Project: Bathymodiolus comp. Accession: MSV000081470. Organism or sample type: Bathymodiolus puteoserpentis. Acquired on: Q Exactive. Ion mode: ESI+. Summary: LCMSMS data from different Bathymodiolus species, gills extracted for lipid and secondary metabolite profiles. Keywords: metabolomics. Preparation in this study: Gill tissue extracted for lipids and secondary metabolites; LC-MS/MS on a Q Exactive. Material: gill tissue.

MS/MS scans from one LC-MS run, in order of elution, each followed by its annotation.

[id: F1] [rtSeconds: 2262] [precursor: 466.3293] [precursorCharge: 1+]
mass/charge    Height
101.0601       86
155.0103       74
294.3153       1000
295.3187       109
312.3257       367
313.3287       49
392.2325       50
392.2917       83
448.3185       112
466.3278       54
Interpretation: Ion C23H49NO6P+, likely [M+H]+ of C23H48NO6P; structure open. Estimated probability 0.96.
Peaks:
  101.0601: C5H9O2+
  155.0103: C3H8O5P+
  294.3153: C20H40N+ (C3H9O6P lost)
  448.3185: C23H47NO5P+ (H2O lost)
  466.3278: C23H49NO6P+ precursor

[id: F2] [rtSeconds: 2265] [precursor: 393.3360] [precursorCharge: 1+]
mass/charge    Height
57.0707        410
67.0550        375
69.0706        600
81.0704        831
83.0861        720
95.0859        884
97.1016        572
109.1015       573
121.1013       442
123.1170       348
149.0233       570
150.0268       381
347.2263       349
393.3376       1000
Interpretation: The ion is C25H45O3+. Class: Glycerolipids. Estimated probability 1.00.
Peaks:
  57.0707: C4H9+
  67.0550: C5H7+
  69.0706: C5H9+
  81.0704: C6H9+
  83.0861: C6H11+
  95.0859: C7H11+
  97.1016: C7H13+
  109.1015: C8H13+
  121.1013: C9H13+
  123.1170: C9H15+
  393.3376: C25H45O3+ precursor

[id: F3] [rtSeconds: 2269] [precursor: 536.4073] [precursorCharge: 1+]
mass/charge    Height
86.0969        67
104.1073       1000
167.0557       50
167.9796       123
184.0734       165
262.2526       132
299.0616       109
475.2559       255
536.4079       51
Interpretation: Lipid LPC O-20:1 (C28H58NO6P, [M+H]+); chains and positions are not fixed. Estimated probability 0.91.
Peaks:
  86.0969: C5H12N+
  104.1073: C5H14NO+
  184.0734: C5H15NO4P+
  536.4079: C28H59NO6P+ precursor

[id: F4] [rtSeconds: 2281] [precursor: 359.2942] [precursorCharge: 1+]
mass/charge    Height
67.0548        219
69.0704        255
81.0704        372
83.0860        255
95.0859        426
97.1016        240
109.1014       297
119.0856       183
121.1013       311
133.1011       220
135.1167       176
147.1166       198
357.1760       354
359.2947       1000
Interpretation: The ion is C24H39O2+. Estimated probability 1.00.
Peaks:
  67.0548: C5H7+
  69.0704: C5H9+
  81.0704: C6H9+
  83.0860: C6H11+
  95.0859: C7H11+
  97.1016: C7H13+
  109.1014: C8H13+
  119.0856: C9H11+
  121.1013: C9H13+
  133.1011: C10H13+
  135.1167: C10H15+
  147.1166: C11H15+
  359.2947: C24H39O2+ precursor

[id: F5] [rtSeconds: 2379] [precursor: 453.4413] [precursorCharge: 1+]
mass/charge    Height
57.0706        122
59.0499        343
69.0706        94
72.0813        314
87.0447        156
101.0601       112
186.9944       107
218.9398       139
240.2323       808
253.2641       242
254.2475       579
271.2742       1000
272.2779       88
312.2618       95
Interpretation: Ion C28H57N2O2+, likely [M+H]+ of C28H56N2O2; structure open. Estimated probability 0.93.
Candidates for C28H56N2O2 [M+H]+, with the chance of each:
  CCCCCCCCCCCC(=O)NCCCN(C)C(=O)CCCCCCCCCCC (in silico) (0.05)
  N-[4-(dodecanoylamino)butyl]dodecanamide, CCCCCCCCCCCC(=O)NCCCCNC(=O)CCCCCCCCCCC (0.05)
  other (0.90)
Peaks:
  57.0706: C4H9+
  59.0499: C3H7O+
  69.0706: C5H9+
  72.0813: C4H10N+
  87.0447: C4H7O2+
  101.0601: C5H9O2+
  240.2323: C15H30NO+
  253.2641: C16H33N2+
  271.2742: C16H35N2O+ (C12H22O lost)

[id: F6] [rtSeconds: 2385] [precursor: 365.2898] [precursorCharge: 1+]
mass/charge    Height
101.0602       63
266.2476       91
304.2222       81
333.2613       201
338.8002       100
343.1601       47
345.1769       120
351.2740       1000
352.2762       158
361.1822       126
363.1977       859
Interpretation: Not annotated.

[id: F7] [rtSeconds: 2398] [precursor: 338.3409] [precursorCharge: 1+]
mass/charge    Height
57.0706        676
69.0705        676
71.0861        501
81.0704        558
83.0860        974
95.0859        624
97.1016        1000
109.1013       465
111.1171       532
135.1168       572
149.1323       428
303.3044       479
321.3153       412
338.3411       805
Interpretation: The ion is C22H44NO+. Estimated probability 1.00.
Peaks:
  57.0706: C4H9+
  69.0705: C5H9+
  71.0861: C5H11+
  81.0704: C6H9+
  83.0860: C6H11+
  95.0859: C7H11+
  97.1016: C7H13+
  109.1013: C8H13+
  111.1171: C8H15+
  135.1168: C10H15+
  149.1323: C11H17+ (C11H27NO lost)
  321.3153: C22H41O+ (NH3 lost)
  338.3411: C22H44NO+ precursor

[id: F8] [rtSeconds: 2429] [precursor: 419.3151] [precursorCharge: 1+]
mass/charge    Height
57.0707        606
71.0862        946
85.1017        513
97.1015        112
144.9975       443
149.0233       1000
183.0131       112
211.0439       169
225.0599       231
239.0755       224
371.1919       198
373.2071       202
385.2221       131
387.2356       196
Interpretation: Ion C26H43O4+, likely [M+H]+ of C26H42O4; structure open. Class: Benzene and substituted derivatives. Estimated probability 0.90.
Candidates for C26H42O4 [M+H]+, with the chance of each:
  Maxacalcitol, C=C1C(=CC=C2CCCC3(C)C2CCC3C(C)OCCC(C)(C)O)CC(O)CC1O (0.35)
  Diisononyl phthalate, CC(C)CCCCCCOC(=O)c1ccccc1C(=O)OCCCCCCC(C)C (0.08)
  Octyl decyl phthalate, CCCCCCCCCCOC(=O)c1ccccc1C(=O)OCCCCCCCC (0.05)
  bis(4,5,5-trimethylhexyl) benzene-1,2-dicarboxylate, CC(CCCOC(=O)c1ccccc1C(=O)OCCCC(C)C(C)(C)C)C(C)(C)C (0.03)
  bis(4,5-dimethylheptyl) benzene-1,2-dicarboxylate, CCC(C)C(C)CCCOC(=O)c1ccccc1C(=O)OCCCC(C)C(C)CC (0.03)
  other (0.46)
Peaks:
  57.0707: C4H9+
  71.0862: C5H11+
  85.1017: C6H13+
  97.1015: C7H13+
  149.0233: C8H5O3+

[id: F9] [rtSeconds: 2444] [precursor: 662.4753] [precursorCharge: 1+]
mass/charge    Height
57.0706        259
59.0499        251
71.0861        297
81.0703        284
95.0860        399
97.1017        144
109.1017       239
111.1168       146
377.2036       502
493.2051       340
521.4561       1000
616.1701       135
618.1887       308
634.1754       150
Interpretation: Lipid: PE 30:1 (C35H68NO8P, [M+H]+).
Peaks:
  57.0706: C4H9+
  59.0499: C3H7O+
  71.0861: C5H11+
  81.0703: C6H9+
  95.0860: C7H11+
  97.1017: C7H13+
  109.1017: C8H13+
  111.1168: C8H15+
  521.4561: C33H61O4+ (C2H8NO4P lost)

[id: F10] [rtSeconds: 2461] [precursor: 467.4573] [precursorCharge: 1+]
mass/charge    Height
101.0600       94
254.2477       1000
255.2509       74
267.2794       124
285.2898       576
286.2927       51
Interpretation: Ion C29H59N2O2+, likely [M+H]+ of C29H58N2O2; structure open. Class: Fatty Acyls. Estimated probability 0.95.
Candidates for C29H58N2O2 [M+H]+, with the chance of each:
  CCCCCCCCCCCC(=O)N(C)CCCN(C)C(=O)CCCCCCCCCCC (in silico) (0.21)
  other (0.79)
Peaks:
  101.0600: C5H9O2+
  254.2477: C16H32NO+
  267.2794: C17H35N2+

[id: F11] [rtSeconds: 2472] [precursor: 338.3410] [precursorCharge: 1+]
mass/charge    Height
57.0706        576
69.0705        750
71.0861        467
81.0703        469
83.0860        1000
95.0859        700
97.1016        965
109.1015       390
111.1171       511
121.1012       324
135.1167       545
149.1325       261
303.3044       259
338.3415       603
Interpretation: The ion is C22H44NO+. Class: Fatty Acyls. Estimated probability 1.00.
Peaks:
  57.0706: C4H9+
  69.0705: C5H9+
  71.0861: C5H11+
  81.0703: C6H9+
  83.0860: C6H11+
  95.0859: C7H11+
  97.1016: C7H13+
  109.1015: C8H13+
  111.1171: C8H15+
  121.1012: C9H13+
  135.1167: C10H15+
  149.1325: C11H17+ (C11H27NO lost)
  303.3044: C22H39+ (H2O + NH3 lost)
  338.3415: C22H44NO+ precursor

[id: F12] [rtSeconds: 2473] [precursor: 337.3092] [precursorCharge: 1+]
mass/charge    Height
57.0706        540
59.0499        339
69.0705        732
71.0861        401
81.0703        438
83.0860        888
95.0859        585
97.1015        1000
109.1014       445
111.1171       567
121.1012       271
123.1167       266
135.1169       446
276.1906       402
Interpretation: Ion C22H41O2+, likely [M+H]+ of C22H40O2; structure open. Estimated probability 0.96.
Peaks:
  57.0706: C4H9+
  59.0499: C3H7O+
  69.0705: C5H9+
  71.0861: C5H11+
  81.0703: C6H9+
  83.0860: C6H11+
  95.0859: C7H11+
  97.1015: C7H13+
  109.1014: C8H13+
  111.1171: C8H15+
  121.1012: C9H13+
  123.1167: C9H15+
  135.1169: C10H15+

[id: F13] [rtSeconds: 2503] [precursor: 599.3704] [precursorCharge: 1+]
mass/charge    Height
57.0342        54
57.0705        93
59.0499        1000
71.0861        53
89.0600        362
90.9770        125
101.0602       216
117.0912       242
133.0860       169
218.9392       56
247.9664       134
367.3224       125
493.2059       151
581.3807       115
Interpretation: Ion C34H56KO6+, likely [M+K]+ of C34H56O6; structure open. Class: Steroids and steroid derivatives. Another ion of the same compound would help confirm this. Estimated probability 0.92.
Peaks:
  57.0342: C3H5O+
  57.0705: C4H9+
  59.0499: C3H7O+
  71.0861: C5H11+
  101.0602: C5H9O2+
  117.0912: C6H13O2+
  367.3224: C23H43O3+

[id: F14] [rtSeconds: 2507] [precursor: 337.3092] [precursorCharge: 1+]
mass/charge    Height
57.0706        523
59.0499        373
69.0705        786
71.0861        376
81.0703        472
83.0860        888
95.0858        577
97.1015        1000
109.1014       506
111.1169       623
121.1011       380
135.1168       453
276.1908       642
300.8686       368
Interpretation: Ion C22H41O2+, likely [M+H]+ of C22H40O2; structure open. Estimated probability 0.96.
Peaks:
  57.0706: C4H9+
  59.0499: C3H7O+
  69.0705: C5H9+
  71.0861: C5H11+
  81.0703: C6H9+
  83.0860: C6H11+
  95.0858: C7H11+
  97.1015: C7H13+
  109.1014: C8H13+
  111.1169: C8H15+
  121.1011: C9H13+
  135.1168: C10H15+

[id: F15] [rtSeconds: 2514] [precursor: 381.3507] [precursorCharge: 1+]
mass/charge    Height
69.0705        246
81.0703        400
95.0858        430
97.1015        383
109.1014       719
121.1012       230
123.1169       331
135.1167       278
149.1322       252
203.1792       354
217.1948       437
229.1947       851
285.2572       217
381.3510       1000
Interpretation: The ion is C28H45+. Estimated probability 0.98.
Peaks:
  69.0705: C5H9+
  81.0703: C6H9+
  95.0858: C7H11+
  97.1015: C7H13+
  109.1014: C8H13+
  121.1012: C9H13+
  123.1169: C9H15+
  135.1167: C10H15+
  149.1322: C11H17+
  203.1792: C15H23+ (C13H22 lost)
  217.1948: C16H25+ (C12H20 lost)
  229.1947: C17H25+ (C11H20 lost)
  381.3510: C28H45+ precursor

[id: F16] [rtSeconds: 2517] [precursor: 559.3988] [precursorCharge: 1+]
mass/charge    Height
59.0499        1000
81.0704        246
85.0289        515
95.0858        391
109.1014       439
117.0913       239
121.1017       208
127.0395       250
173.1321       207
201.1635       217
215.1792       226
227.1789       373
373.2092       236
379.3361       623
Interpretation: The ion is C34H55O6+. Class: Steroids and steroid derivatives. Estimated probability 0.93.
Peaks:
  59.0499: C3H7O+
  81.0704: C6H9+
  85.0289: C4H5O2+
  95.0858: C7H11+
  109.1014: C8H13+
  117.0913: C6H13O2+
  121.1017: C9H13+
  127.0395: C6H7O3+
  173.1321: C13H17+
  201.1635: C15H21+
  215.1792: C16H23+
  379.3361: C28H43+ (C6H12O6 lost)

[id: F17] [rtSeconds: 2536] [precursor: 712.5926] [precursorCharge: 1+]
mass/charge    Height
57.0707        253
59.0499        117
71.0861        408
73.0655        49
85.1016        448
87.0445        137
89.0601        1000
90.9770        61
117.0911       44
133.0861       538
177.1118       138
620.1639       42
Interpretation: Ion C38H82NO10+, likely [M+NH4]+ of C38H78O10; structure open. Class: Organooxygen compounds. Estimated probability 0.98.
Candidates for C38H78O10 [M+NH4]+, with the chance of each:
  CCCCCCCCCCCCCCCCCCCCOCCOCCOCCOCCOCCOCCOCCOCCOCCO (in silico) (0.14)
  CCCCCCCCCCCCCCCCCCOCCOCCOCCOCCOCCOCCOCCOCCOCCOCC (0.05)
  CCCCCCCCCCCCCCCCCCOCC(C)OCC(C)OCCOCCOCCOCCOCCOCCOCCO (in silico) (0.03)
  other (0.78)
Peaks:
  57.0707: C4H9+
  59.0499: C3H7O+
  71.0861: C5H11+
  73.0655: C4H9O+
  85.1016: C6H13+
  87.0445: C4H7O2+
  117.0911: C6H13O2+

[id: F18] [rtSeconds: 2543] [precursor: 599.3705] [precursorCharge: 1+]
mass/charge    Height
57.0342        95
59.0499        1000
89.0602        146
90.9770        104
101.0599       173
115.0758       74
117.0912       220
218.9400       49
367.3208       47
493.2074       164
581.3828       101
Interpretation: Ion C34H56KO6+, likely [M+K]+ of C34H56O6; structure open. Class: Steroids and steroid derivatives. Another ion of the same compound would help confirm this. Estimated probability 0.91.
Peaks:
  57.0342: C3H5O+
  59.0499: C3H7O+
  101.0599: C5H9O2+
  115.0758: C6H11O2+
  117.0912: C6H13O2+
  367.3208: C23H43O3+

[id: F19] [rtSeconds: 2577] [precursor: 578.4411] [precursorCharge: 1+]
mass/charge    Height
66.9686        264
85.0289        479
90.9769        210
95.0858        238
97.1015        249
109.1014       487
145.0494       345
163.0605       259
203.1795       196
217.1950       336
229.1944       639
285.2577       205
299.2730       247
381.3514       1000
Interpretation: Ion C34H60NO6+, likely [M+NH4]+ of C34H56O6; structure open. Estimated probability 0.97.
Peaks:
  85.0289: C4H5O2+
  95.0858: C7H11+
  97.1015: C7H13+
  109.1014: C8H13+
  145.0494: C6H9O4+
  163.0605: C6H11O5+
  203.1795: C15H23+
  217.1950: C16H25+
  285.2577: C21H33+
  381.3514: C28H45+ (C6H15NO6 lost)

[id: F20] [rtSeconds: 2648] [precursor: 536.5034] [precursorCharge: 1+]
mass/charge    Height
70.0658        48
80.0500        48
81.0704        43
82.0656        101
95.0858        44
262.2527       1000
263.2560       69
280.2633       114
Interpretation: Ion C34H66NO3+, likely [M+H]+ of C34H65NO3; structure open. Estimated probability 0.94.
Peaks:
  70.0658: C4H8N+
  80.0500: C5H6N+
  81.0704: C6H9+
  82.0656: C5H8N+
  95.0858: C7H11+
  262.2527: C18H32N+
  280.2633: C18H34NO+

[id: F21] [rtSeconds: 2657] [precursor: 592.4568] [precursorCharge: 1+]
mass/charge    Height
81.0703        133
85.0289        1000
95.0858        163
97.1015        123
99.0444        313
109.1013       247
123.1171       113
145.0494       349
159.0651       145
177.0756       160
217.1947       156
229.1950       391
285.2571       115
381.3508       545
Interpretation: Ion C35H62NO6+, likely [M+NH4]+ of C35H58O6; structure open. Estimated probability 0.93.
Peaks:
  81.0703: C6H9+
  85.0289: C4H5O2+
  95.0858: C7H11+
  97.1015: C7H13+
  99.0444: C5H7O2+
  109.1013: C8H13+
  123.1171: C9H15+
  145.0494: C6H9O4+
  159.0651: C7H11O4+
  177.0756: C7H13O5+
  229.1950: C17H25+

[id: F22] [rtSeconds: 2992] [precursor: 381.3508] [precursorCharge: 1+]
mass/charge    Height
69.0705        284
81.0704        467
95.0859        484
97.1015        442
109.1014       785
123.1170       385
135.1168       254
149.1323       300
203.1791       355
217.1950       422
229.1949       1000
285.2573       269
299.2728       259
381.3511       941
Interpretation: The ion is C28H45+. Estimated probability 0.98.
Peaks:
  69.0705: C5H9+
  81.0704: C6H9+
  95.0859: C7H11+
  97.1015: C7H13+
  109.1014: C8H13+
  123.1170: C9H15+
  135.1168: C10H15+
  149.1323: C11H17+
  203.1791: C15H23+ (C13H22 lost)
  217.1950: C16H25+ (C12H20 lost)
  229.1949: C17H25+ (C11H20 lost)
  381.3511: C28H45+ precursor

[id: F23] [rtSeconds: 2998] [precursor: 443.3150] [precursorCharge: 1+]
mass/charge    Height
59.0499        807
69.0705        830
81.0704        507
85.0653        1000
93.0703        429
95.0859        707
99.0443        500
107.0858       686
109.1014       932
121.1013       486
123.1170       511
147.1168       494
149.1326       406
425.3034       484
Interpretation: The ion is C28H43O4+. Estimated probability 0.99.
Peaks:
  59.0499: C3H7O+
  69.0705: C5H9+
  81.0704: C6H9+
  85.0653: C5H9O+
  93.0703: C7H9+
  95.0859: C7H11+
  99.0443: C5H7O2+
  107.0858: C8H11+
  109.1014: C8H13+
  121.1013: C9H13+
  123.1170: C9H15+
  147.1168: C11H15+
  149.1326: C11H17+

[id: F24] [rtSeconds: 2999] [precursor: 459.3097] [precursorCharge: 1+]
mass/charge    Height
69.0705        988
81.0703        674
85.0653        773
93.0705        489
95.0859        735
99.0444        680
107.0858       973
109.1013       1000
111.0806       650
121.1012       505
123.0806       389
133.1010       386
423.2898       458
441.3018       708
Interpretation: The ion is C28H43O5+. Estimated probability 0.99.
Peaks:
  69.0705: C5H9+
  81.0703: C6H9+
  85.0653: C5H9O+
  93.0705: C7H9+
  95.0859: C7H11+
  99.0444: C5H7O2+
  107.0858: C8H11+
  109.1013: C8H13+
  111.0806: C7H11O+
  121.1012: C9H13+
  123.0806: C8H11O+
  133.1010: C10H13+
  423.2898: C28H39O3+ (2 H2O lost)
  441.3018: C28H41O4+ (H2O lost)

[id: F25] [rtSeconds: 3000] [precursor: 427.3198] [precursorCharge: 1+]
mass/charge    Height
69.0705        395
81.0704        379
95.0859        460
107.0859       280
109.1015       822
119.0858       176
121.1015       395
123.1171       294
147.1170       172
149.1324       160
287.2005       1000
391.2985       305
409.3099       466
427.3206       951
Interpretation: The ion is C28H43O3+. Estimated probability 1.00.
Peaks:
  69.0705: C5H9+
  81.0704: C6H9+
  95.0859: C7H11+
  107.0859: C8H11+
  109.1015: C8H13+
  119.0858: C9H11+
  121.1015: C9H13+
  123.1171: C9H15+
  147.1170: C11H15+
  149.1324: C11H17+
  287.2005: C19H27O2+ (C9H16O lost)
  409.3099: C28H41O2+ (H2O lost)
  427.3206: C28H43O3+ precursor

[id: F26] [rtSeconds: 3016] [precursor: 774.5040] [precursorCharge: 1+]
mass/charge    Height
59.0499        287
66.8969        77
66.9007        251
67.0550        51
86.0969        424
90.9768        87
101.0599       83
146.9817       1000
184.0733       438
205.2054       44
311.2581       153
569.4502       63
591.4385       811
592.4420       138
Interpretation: Ion C42H74NNaO8P+, likely [M+Na]+ of C42H74NO8P; structure open. Estimated probability 0.94.
Peaks:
  59.0499: C3H7O+
  67.0550: C5H7+
  86.0969: C5H12N+
  101.0599: C5H9O2+
  146.9817: C2H5NaO4P+
  311.2581: C19H35O3+

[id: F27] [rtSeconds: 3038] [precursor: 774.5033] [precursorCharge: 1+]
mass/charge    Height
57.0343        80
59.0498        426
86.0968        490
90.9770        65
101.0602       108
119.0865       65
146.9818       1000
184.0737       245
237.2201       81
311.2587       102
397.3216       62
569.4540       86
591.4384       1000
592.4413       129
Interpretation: Ion C42H74NNaO8P+, likely [M+Na]+ of C42H74NO8P; structure open. Class: Glycerophospholipids. Estimated probability 0.94.
Peaks:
  57.0343: C3H5O+
  59.0498: C3H7O+
  86.0968: C5H12N+
  101.0602: C5H9O2+
  119.0865: C9H11+
  146.9818: C2H5NaO4P+
  237.2201: C14H30NaO+
  311.2587: C19H35O3+

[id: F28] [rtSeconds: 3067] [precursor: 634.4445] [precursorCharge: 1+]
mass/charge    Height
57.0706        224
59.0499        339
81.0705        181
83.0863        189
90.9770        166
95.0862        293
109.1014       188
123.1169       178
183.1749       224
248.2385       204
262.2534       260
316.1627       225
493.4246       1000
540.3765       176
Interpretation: [M+H]+ of PE 28:1, C33H64NO8P (rule-based lipid annotation).
Peaks:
  57.0706: C4H9+
  59.0499: C3H7O+
  81.0705: C6H9+
  83.0863: C6H11+
  95.0862: C7H11+
  109.1014: C8H13+
  123.1169: C9H15+
  183.1749: C12H23O+
  248.2385: C17H30N+
  262.2534: C18H32N+

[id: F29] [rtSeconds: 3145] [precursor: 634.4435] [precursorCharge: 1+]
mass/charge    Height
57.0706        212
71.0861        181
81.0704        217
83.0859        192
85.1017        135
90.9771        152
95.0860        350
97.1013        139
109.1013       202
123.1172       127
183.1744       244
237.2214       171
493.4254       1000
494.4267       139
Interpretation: phosphatidylethanolamine; PE 28:1; C33H64NO8P; [M+H]+.
Peaks:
  57.0706: C4H9+
  71.0861: C5H11+
  81.0704: C6H9+
  83.0859: C6H11+
  85.1017: C6H13+
  95.0860: C7H11+
  97.1013: C7H13+
  109.1013: C8H13+
  123.1172: C9H15+
  183.1744: C12H23O+
  237.2214: C16H29O+
  493.4254: C31H57O4+ (C2H8NO4P lost)

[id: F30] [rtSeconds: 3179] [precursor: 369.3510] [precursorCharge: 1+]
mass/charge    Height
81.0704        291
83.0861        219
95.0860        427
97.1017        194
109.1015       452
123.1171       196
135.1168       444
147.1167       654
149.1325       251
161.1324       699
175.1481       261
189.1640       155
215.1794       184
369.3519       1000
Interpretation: The ion is C27H45+. Estimated probability 1.00.
Peaks:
  81.0704: C6H9+
  83.0861: C6H11+
  95.0860: C7H11+
  97.1017: C7H13+
  109.1015: C8H13+
  123.1171: C9H15+
  135.1168: C10H15+
  147.1167: C11H15+
  149.1325: C11H17+
  161.1324: C12H17+
  175.1481: C13H19+ (C14H26 lost)
  189.1640: C14H21+ (C13H24 lost)
  215.1794: C16H23+ (C11H22 lost)
  369.3519: C27H45+ precursor
